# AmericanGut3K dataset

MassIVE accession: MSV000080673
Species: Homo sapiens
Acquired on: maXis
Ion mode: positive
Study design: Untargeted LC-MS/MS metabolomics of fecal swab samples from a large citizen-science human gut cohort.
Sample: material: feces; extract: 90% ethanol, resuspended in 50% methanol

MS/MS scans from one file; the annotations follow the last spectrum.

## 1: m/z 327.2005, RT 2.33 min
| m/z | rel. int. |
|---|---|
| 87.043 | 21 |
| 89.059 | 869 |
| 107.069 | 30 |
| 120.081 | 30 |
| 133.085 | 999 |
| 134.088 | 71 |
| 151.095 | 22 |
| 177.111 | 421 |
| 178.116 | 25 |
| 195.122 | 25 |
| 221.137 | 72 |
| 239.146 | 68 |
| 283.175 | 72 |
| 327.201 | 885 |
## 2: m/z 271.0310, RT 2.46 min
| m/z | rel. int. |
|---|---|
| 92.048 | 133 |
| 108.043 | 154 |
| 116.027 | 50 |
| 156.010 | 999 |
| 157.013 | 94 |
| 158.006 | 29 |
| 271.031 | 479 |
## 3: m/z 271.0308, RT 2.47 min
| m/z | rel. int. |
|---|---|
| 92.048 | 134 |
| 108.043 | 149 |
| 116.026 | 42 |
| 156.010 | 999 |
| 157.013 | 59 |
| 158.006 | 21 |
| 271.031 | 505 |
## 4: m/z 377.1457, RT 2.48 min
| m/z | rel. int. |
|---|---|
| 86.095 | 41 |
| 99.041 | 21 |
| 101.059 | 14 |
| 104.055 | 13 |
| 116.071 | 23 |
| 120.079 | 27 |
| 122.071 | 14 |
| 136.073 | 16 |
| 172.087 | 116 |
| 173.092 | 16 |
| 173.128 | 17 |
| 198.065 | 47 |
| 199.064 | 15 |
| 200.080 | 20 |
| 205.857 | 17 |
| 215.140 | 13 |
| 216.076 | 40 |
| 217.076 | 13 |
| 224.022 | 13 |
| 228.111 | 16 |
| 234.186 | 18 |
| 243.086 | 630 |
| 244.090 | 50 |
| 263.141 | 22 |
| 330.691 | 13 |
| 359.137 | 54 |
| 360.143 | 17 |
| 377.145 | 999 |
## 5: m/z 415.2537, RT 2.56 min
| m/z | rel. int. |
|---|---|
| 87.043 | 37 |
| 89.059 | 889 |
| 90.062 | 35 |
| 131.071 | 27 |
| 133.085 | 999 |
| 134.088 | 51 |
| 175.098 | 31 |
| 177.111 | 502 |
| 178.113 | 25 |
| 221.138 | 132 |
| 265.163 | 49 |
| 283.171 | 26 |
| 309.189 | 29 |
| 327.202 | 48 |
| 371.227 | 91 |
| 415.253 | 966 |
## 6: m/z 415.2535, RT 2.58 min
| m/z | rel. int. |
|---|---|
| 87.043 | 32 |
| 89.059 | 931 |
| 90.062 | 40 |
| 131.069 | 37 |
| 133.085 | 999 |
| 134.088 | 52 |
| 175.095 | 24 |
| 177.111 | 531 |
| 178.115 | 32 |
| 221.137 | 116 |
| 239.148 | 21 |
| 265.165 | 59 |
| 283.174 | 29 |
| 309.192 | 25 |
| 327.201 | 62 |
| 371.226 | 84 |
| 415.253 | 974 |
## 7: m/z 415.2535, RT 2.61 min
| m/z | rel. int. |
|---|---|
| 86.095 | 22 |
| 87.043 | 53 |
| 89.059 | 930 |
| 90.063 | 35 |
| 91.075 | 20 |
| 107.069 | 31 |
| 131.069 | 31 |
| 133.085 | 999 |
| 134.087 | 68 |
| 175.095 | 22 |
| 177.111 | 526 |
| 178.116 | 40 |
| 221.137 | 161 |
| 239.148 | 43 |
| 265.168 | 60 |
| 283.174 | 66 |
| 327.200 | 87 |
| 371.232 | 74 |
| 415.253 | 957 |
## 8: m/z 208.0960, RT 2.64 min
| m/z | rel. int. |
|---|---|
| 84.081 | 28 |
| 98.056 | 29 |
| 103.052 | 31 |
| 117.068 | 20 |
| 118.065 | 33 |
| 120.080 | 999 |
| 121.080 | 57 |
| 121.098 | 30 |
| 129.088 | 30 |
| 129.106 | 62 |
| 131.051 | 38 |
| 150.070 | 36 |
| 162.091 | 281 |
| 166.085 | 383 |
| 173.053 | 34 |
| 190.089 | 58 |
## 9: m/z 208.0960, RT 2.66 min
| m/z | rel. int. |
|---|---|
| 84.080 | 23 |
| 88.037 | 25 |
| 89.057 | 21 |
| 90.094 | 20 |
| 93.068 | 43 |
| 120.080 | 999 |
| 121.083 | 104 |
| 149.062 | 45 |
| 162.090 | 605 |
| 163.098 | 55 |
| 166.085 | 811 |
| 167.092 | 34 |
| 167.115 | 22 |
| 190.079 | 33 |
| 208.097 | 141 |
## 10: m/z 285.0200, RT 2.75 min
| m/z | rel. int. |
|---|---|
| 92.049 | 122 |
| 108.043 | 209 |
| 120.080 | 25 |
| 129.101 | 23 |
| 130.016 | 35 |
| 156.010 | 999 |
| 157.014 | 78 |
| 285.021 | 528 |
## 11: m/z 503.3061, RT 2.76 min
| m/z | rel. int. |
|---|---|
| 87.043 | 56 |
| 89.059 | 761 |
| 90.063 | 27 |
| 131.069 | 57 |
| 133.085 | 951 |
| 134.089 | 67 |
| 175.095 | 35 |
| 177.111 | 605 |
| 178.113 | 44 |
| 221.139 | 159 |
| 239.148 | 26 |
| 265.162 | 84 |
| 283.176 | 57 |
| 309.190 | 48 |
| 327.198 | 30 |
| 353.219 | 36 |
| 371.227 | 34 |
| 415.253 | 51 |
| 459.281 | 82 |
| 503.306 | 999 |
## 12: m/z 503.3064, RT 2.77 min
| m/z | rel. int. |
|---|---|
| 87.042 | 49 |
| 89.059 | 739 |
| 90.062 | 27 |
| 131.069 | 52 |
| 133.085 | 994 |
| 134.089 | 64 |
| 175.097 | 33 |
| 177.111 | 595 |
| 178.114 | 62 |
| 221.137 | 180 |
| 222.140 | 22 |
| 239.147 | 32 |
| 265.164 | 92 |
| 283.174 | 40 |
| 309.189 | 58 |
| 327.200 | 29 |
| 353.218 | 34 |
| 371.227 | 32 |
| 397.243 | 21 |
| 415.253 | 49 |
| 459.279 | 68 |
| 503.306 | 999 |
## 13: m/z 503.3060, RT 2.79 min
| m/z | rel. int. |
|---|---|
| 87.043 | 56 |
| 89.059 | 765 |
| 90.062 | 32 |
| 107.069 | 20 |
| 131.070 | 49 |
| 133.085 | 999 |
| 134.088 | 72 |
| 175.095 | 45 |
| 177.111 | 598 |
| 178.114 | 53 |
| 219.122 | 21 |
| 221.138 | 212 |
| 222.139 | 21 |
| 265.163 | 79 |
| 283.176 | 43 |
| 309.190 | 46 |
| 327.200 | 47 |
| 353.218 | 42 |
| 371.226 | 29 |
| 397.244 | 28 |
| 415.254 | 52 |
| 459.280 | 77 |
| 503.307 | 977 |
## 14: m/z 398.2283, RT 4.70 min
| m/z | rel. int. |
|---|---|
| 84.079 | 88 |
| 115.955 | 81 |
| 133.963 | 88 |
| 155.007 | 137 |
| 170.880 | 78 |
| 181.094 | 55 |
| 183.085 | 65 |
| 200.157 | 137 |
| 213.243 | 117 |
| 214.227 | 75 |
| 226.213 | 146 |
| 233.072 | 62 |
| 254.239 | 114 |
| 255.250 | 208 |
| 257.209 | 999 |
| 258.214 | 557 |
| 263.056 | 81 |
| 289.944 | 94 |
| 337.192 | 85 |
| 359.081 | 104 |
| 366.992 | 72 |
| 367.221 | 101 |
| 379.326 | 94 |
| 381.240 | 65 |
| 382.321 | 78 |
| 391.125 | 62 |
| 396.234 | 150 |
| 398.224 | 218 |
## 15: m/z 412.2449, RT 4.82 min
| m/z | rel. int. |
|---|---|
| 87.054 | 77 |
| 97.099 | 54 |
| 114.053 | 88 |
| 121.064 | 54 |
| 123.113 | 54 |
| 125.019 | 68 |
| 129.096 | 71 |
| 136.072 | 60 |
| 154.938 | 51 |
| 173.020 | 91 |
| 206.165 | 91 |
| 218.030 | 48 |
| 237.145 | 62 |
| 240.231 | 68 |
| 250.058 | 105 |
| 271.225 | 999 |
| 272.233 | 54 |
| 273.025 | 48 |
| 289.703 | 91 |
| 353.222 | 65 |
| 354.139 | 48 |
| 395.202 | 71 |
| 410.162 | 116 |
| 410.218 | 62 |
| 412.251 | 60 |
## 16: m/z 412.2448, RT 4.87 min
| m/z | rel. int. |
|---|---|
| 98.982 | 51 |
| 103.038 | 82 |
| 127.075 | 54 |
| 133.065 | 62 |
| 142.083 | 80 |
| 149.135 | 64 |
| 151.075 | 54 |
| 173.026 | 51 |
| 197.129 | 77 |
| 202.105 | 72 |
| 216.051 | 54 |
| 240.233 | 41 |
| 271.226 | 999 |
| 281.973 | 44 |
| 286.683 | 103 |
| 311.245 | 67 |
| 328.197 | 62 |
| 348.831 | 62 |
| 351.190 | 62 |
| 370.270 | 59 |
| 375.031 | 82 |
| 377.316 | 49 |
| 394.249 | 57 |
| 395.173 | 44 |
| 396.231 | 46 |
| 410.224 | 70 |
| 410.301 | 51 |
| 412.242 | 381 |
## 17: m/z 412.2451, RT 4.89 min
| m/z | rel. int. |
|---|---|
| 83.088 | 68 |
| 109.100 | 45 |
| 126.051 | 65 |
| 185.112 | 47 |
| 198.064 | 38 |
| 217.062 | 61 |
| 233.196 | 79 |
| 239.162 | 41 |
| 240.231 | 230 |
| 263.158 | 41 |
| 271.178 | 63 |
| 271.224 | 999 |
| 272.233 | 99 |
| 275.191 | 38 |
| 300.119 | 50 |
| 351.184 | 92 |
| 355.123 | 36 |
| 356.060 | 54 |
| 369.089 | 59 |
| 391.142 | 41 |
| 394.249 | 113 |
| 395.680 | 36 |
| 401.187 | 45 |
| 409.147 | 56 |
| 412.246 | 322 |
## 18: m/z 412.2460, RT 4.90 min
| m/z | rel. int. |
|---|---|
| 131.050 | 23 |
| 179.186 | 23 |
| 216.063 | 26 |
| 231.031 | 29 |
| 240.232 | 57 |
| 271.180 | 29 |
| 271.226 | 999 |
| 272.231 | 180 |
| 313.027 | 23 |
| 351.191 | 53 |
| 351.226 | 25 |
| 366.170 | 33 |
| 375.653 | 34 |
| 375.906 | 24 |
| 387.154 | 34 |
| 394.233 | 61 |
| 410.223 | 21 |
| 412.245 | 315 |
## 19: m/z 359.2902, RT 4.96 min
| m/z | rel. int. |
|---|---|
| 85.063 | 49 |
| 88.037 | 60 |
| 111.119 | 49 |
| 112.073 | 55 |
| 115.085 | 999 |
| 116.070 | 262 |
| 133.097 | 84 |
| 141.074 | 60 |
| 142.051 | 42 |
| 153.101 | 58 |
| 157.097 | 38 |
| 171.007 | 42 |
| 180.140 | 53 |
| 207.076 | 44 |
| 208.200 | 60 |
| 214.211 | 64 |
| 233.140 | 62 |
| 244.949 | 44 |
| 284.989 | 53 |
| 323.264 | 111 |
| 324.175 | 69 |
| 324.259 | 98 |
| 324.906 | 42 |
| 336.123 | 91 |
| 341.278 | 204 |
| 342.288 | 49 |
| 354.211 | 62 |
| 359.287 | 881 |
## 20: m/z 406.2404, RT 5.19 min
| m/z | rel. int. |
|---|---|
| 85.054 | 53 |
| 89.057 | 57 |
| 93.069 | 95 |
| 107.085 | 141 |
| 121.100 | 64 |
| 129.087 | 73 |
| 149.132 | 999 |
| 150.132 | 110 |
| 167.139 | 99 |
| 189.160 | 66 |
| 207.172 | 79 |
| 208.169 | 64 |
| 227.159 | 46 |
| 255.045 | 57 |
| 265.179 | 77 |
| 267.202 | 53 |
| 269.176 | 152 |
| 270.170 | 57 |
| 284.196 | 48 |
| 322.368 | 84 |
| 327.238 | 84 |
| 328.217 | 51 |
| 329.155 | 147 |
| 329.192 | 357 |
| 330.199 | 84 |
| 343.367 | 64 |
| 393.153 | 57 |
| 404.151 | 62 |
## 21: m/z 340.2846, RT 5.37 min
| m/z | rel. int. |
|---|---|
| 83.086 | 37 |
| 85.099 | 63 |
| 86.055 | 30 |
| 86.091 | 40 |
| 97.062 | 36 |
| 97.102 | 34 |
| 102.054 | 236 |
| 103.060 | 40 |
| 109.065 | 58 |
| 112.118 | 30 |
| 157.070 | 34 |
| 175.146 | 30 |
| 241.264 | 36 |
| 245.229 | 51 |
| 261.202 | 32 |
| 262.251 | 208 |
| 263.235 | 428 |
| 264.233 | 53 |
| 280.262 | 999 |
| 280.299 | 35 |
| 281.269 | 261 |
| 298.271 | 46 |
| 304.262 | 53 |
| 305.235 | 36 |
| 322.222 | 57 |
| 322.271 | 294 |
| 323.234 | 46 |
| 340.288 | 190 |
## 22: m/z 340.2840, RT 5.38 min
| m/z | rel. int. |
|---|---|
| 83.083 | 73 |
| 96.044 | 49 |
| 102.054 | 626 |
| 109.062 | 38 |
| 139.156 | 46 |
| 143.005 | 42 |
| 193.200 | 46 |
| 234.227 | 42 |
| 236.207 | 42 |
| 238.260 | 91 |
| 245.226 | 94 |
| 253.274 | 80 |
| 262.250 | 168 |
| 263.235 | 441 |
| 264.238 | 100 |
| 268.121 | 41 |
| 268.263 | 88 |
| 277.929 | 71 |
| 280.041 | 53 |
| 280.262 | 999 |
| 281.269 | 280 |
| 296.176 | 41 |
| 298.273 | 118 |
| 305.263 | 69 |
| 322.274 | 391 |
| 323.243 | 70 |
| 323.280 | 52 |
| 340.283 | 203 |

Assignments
1 (327.2005): Composition C14H31O8+; not identified further. Class: Organooxygen compounds.
Peaks: 89.059: C4H9O2+; 133.085: C6H13O3+; 221.137: C10H21O5+
2 (271.0310): sulfamethizole, C9H10N4O2S2, [M+H]+, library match (level 2). SMILES Cc1nnc(NS(=O)(=O)c2ccc(N)cc2)s1 Isomers are not excluded. (Benzenoids > Benzene and substituted derivatives).
Peaks: 92.048: C6H6N+; 108.043: C6H6NO+; 116.027: C3H6N3S+; 156.010: C6H6NO2S+; 271.031: C9H11N4O2S2+ precursor
3 (271.0308): Level 2: sulfamethizole | C9H10N4O2S2 | [M+H]+ | Cc1nnc(NS(=O)(=O)c2ccc(N)cc2)s1 Isomers are not excluded. Compound class: Benzenoids / Benzene and substituted derivatives.
Peaks: 92.048: C6H6N+; 108.043: C6H6NO+; 116.026: C3H6N3S+; 156.010: C6H6NO2S+; 271.031: C9H11N4O2S2+ precursor
4 (377.1457): Level 3: C17H20N4O6 | [M+H]+ | Riboflavin or isomer | Cc1cc2nc3c(=O)[nH]c(=O)nc-3n(CC(O)C(O)C(O)CO)c2cc1C. Compound class: Organoheterocyclic compounds > Pteridines and derivatives.
Peaks: 172.087: C12H12O+•; 198.065: C11H8N3O+; 200.080: C11H10N3O+; 243.086: C12H11N4O2+; 377.145: C17H21N4O6+ precursor
5 (415.2537): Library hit: Nonaethylene glycol; C18H38O10; [M+H]+; C(O)COCCOCCOCCOCCOCCOCCOCCOCCO. Compound class: Organooxygen compounds.
Peaks: 87.043: C4H7O2+; 89.059: C4H9O2+; 133.085: C6H13O3+; 265.163: C12H25O6+; 309.189: C14H29O7+; 415.253: C18H39O10+ precursor
6 (415.2535): Level 2: Nonaethylene glycol | C18H38O10 | [M+H]+ | OCCOCCOCCOCCOCCOCCOCCOCCOCCO. Belongs to Organic oxygen compounds / Organooxygen compounds.
Peaks: 87.043: C4H7O2+; 89.059: C4H9O2+; 131.069: C6H11O3+; 133.085: C6H13O3+; 175.095: C8H15O4+; 221.137: C10H21O5+; 239.148: C10H23O6+; 371.226: C16H35O9+; 415.253: C18H39O10+ precursor
7 (415.2535): C18H38O10, seen as [M+H]+. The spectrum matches Nonaethylene glycol, OCCOCCOCCOCCOCCOCCOCCOCCOCCO (MSI level 2). Compound class: Organic oxygen compounds / Organooxygen compounds.
Peaks: 87.043: C4H7O2+; 89.059: C4H9O2+; 91.075: C4H11O2+; 107.069: C4H11O3+; 131.069: C6H11O3+; 133.085: C6H13O3+; 175.095: C8H15O4+; 221.137: C10H21O5+; 327.200: C14H31O8+; 415.253: C18H39O10+ precursor
8 (208.0960): N-acetylphenylalanine, C11H13NO3, [M+H]+, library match (level 2). SMILES CC(=O)NC(Cc1ccccc1)C(=O)O. (Carboxylic acids and derivatives).
Peaks: 120.080: C8H10N+ phenylalanine immonium; 166.085: C9H12NO2+
9 (208.0960): Level 2: N-acetylphenylalanine | C11H13NO3 | [M+H]+ | CC(=O)NC(Cc1ccccc1)C(=O)O. (Carboxylic acids and derivatives).
Peaks: 120.080: C8H10N+ phenylalanine immonium; 162.090: C10H12NO+; 166.085: C9H12NO2+; 208.097: C11H14NO3+ precursor
10 (285.0200): Neutral formula C10H9ClN4O2S ([M+H]+); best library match Sulfachloropyridazine, SMILES c1cc(S(=O)(=O)Nc2ccc(Cl)nn2)ccc1N. Ambiguous: Sulfaclozine (Nc1ccc(S(=O)(=O)Nc2cncc(Cl)n2)cc1) fits too. Belongs to Benzene and substituted derivatives.
Peaks: 92.049: C6H6N+; 108.043: C6H6NO+; 130.016: C4H5ClN3+; 156.010: C6H6NO2S+; 285.021: C10H10ClN4O2S+ precursor
11 (503.3061): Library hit: undecaethylene glycol; C22H46O12; [M+H]+; OCCOCCOCCOCCOCCOCCOCCOCCOCCOCCOCCO. (Organic oxygen compounds / Organooxygen compounds).
Peaks: 87.043: C4H7O2+; 89.059: C4H9O2+; 131.069: C6H11O3+; 133.085: C6H13O3+; 175.095: C8H15O4+; 239.148: C10H23O6+; 265.162: C12H25O6+; 503.306: C22H47O12+ precursor
12 (503.3064): [M+H]+, C22H46O12, OCCOCCOCCOCCOCCOCCOCCOCCOCCOCCOCCO, undecaethylene glycol [level 2]. (Organic oxygen compounds / Organooxygen compounds).
Peaks: 87.042: C4H7O2+; 89.059: C4H9O2+; 131.069: C6H11O3+; 133.085: C6H13O3+; 221.137: C10H21O5+; 239.147: C10H23O6+; 327.200: C14H31O8+; 503.306: C22H47O12+ precursor
13 (503.3060): [M+H]+, C22H46O12, OCCOCCOCCOCCOCCOCCOCCOCCOCCOCCOCCO, undecaethylene glycol [level 2]. Compound class: Organooxygen compounds.
Peaks: 87.043: C4H7O2+; 89.059: C4H9O2+; 107.069: C4H11O3+; 131.070: C6H11O3+; 133.085: C6H13O3+; 175.095: C8H15O4+; 221.138: C10H21O5+; 265.163: C12H25O6+
14 (398.2283): Level 3: LPE 12:0 | C17H36NO7P | [M+H]+. Branching and the place of the chain on the backbone are not determined.
Peaks: 133.963: C2HNO4P+; 257.209: C15H29O3+; 398.224: C17H37NO7P+ precursor
15 (412.2449): LPE 13:0, C18H38NO7P, [M+H]+; lysophosphatidylethanolamine by its class-specific fragments. The spectrum gives chain length, not branching or attachment site.
Peaks: 121.064: C8H9O+; 173.020: C3H10O6P+; 240.231: C15H30NO+; 271.225: C16H31O3+
16 (412.2448): Lipid: LPE 13:0 (C18H38NO7P, [M+H]+). The spectrum gives chain length, not branching or attachment site.
Peaks: 103.038: C4H7O3+; 127.075: C7H11O2+; 151.075: C9H11O2+; 197.129: C8H22O3P+; 202.105: C9H16NO4+; 271.226: C16H31O3+; 351.190: C16H32O6P+; 412.242: C18H39NO7P+ precursor
17 (412.2451): Lipid: LPE 13:0 (C18H38NO7P, [M+H]+).
Peaks: 109.100: C8H13+; 240.231: C15H30NO+; 271.224: C16H31O3+; 300.119: C10H23NO7P+; 412.246: C18H39NO7P+ precursor
18 (412.2460): Fragments are those of a lysophosphatidylethanolamine. Mass fits LPE 13:0, C18H38NO7P, as [M+H]+.
Peaks: 351.191: C16H32O6P+; 394.233: C18H37NO6P+; 412.245: C18H39NO7P+ precursor
19 (359.2902): Ion C19H39N2O4+, likely [M+H]+ of C19H38N2O4; structure open.
Peaks: 115.085: C5H11N2O+; 116.070: C5H10NO2+; 153.101: C8H13N2O+; 341.278: C19H37N2O3+; 359.287: C19H39N2O4+ precursor
Ranked candidates for C19H38N2O4 [M+H]+: CCCCCCCCCCC(O)CC(=O)NC(CCCCN)C(=O)O (in silico): 0.05; CCCCCCCCCCCC(O)CC(=O)NCCCC(N)C(=O)O (in silico): 0.05; none of these: 0.90
20 (406.2404): Ion C19H36NO8+, likely [M+NH4]+ of C19H32O8; structure open. Class: Carboxylic acids and derivatives. (p = 0.93).
Peaks: 93.069: C7H9+; 107.085: C8H11+; 121.100: C9H13+; 149.132: C11H17+; 208.169: C13H22NO+; 265.179: C16H25O3+; 269.176: C18H23NO+•
21 (340.2846): Composition C20H38NO3+; not identified further. (p = 1.00).
Peaks: 102.054: C4H8NO2+; 262.251: C18H32N+; 263.235: C18H31O+; 280.262: C18H34NO+; 298.271: C18H36NO2+; 304.262: C20H34NO+; 322.271: C20H36NO2+
Ranked candidates for C20H37NO3 [M+H]+: N-[(E,2S)-1-hydroxy-3-oxooctadec-4-en-2-yl]acetamide, CCCCCCCCCCCCCC=CC(=O)C(CO)NC(C)=O: 0.33; none of these: 0.67
22 (340.2840): Composition C20H38NO3+; not identified further.
Peaks: 96.044: C5H6NO+; 102.054: C4H8NO2+; 262.250: C18H32N+; 263.235: C18H31O+; 280.262: C18H34NO+; 340.283: C20H38NO3+ precursor
Ranked candidates for C20H37NO3 [M+H]+: N-[(E,2S)-1-hydroxy-3-oxooctadec-4-en-2-yl]acetamide, CCCCCCCCCCCCCC=CC(=O)C(CO)NC(C)=O: 0.33; none of these: 0.67
